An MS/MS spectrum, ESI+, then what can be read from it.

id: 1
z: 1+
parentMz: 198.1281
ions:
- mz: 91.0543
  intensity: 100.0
  assignment: "C7H7+ loss of C7H9N"
- mz: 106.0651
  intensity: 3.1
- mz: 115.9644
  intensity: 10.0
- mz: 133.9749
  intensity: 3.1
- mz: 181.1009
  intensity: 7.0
  assignment: "C14H13+ loss of NH3"
- mz: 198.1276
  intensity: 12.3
  assignment: "C14H16N+ (precursor)"
ID: Ion formula C14H16N+; adduct and structure open. Class: Benzene and substituted derivatives. tR 422 s.

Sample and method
Mass spectrometer: Q Exactive
Extract: methanol-water (1:1)
Method: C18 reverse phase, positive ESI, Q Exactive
Drug class: phosphodiesterase 5 inhibitor
Material: drug tablet or capsule
Project: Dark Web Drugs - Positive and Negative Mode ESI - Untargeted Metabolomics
Tags: drugs, dark web, untargeted metabolomics
